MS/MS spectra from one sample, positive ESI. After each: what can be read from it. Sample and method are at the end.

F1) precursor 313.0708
> 33 %: 180.005,313.070 [precursor]
8–33 %: 181.008,280.037,298.046 [C16H10O6+•]
≤ 8 %: 152.009,182.008,195.028 [C9H7O5+ (loss of C8H6O)],198.016,199.022,255.062,281.043,295.061,297.040,299.047
Best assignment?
C17H13O6+; most likely C17H12O6 as [M+H]+. No structure assigned. (p = 1.00). RT 5.9 min.
Candidates for C17H12O6 [M+H]+, with the chance of each: Betavulgarin, COc1c2c(cc3occ(-c4ccccc4O)c(=O)c13)OCO2: 49%; other: 51%

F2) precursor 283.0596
> 33 %: 225.054 [C14H9O3+ (loss of C2H2O2)],253.049 [C15H9O4+ (loss of CH2O)],283.059 [precursor]
8–33 %: 141.070,197.059 [C13H9O2+ (loss of C3H2O3)],226.058,227.068,254.053
≤ 8 %: 115.052,129.069,137.023,146.049,155.046,169.065 [C12H9O+ (loss of C4H2O4)],181.063,183.042,198.062,199.038,224.048,225.884,255.060,265.046
Best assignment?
C16H11O5+; most likely C16H10O5 as [M+H]+. No structure assigned. (p = 0.96). RT 6.0 min.
Candidates for C16H10O5 [M+H]+, with the chance of each: Pseudobaptigenin, O=c1c(-c2ccc3c(c2)OCO3)coc2cc(O)ccc12: 21%; Dehydromaackiain, Oc1ccc2c(c1)OCc1c-2oc2cc3c(cc12)OCO3: 6%; other: 73%

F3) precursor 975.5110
> 33 %: 163.059 [C6H11O5+],169.049 [C8H9O4+],421.345 [C30H45O+],439.357 [C30H47O2+],457.365 [C30H49O3+],458.370
8–33 %: 109.028 [C6H5O2+],127.039 [C6H7O3+],141.018 [C6H5O4+],145.049 [C6H9O4+],159.028 [C6H7O5+],177.161,189.163 [C14H21+],321.077 [C19H13O5+],331.103 [C14H19O9+],381.316 [C27H41O+],409.343 [C29H45O+],422.350,440.358,615.389,633.396 [C36H57O9+],741.310 [C32H53O19+]
What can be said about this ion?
C48H79O20+; most likely C48H78O20 as [M+H]+. No structure assigned. (p = 0.96). RT 6.4 min.

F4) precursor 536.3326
> 33 %: 184.073 [C5H15NO4P+],536.330 [precursor]
8–33 %: 104.105,109.096,124.014,125.003,147.070,160.083,168.160,175.152,177.057 [C13H7N+•],185.075,189.161,206.159,258.109 [C8H21NO6P+],275.197,405.335,423.360,505.282,518.325 [C26H49NO7P+ (loss of H2O)],533.248,534.355
Identity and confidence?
Ion formula C26H51NO8P+; adduct and structure open. (p = 0.94). RT 7.6 min.

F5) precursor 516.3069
> 33 %: 184.072 [C5H15NO4P+]
8–33 %: 104.106 [C5H14NO+],516.305 [precursor]
≤ 8 %: 86.095,105.107,107.087,112.089,119.086,125.001,166.061,170.991,185.077,186.083,258.104,303.123,333.246,353.199,431.232,455.203,498.294,499.290,514.368
Identity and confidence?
Level 3: LPC 18:4 | C26H46NO7P | [M+H]+. RT 7.8 min.

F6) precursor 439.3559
> 33 %: 95.085 [C7H11+],107.085 [C8H11+],109.101 [C8H13+],119.085 [C9H11+],121.102,133.103,135.116 [C10H15+],137.134,149.133 [C11H17+],156.978,161.132 [C12H17+],163.149,174.990,184.072,189.163 [C14H21+],191.179 [C14H23+],201.162 [C15H21+],203.177 [C15H23+],204.181,205.194 [C15H25+],215.175,261.182
Annotation?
Formula only (level 4): ion C30H47O2+; adduct uncertain. RT 8.0 min.

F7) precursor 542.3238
> 33 %: 184.074 [C5H15NO4P+]
8–33 %: 104.106 [C5H14NO+],542.322 [precursor]
≤ 8 %: 105.109,124.999 [C2H6O4P+],166.061,185.076,258.109,481.230,524.311,525.312
What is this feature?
Level 3: LPC 20:5 | C28H48NO7P | [M+H]+. The chain is known only by its carbons and double bonds. RT 8.1 min.

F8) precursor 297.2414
> 33 %: 119.084,121.100 [C9H13+ (loss of C9H20O3)],145.100 [C11H13+ (loss of C7H20O3)],147.116 [C11H15+ (loss of C7H18O3)],161.131 [C12H17+ (loss of C6H16O3)],165.127 [C11H17O+ (loss of C7H16O2)],279.230 [C18H31O2+ (loss of H2O)]
8–33 %: 91.053,95.085 [C7H11+],107.087,131.083,133.099,135.116 [C10H15+ (loss of C8H18O3)],137.096 [C9H13O+ (loss of C9H20O2)],149.132 [C11H17+ (loss of C7H16O3)],153.125,159.119,163.111 [C11H15O+ (loss of C7H18O2)],173.133,181.155,195.137 [C12H19O2+ (loss of C6H14O)],261.221 [C18H29O+ (loss of 2 H2O)]
Which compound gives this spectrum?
Ion formula C18H33O3+; adduct and structure open. (p = 1.00). RT 9.4 min.

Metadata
Study organism: Mus musculus
Acquired on: maXis
Study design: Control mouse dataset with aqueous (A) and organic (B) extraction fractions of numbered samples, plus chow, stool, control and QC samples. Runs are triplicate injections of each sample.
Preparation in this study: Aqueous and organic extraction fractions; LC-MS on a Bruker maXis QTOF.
Sample: material: chow diet; extract: aqueous
Study: Mouse dataset
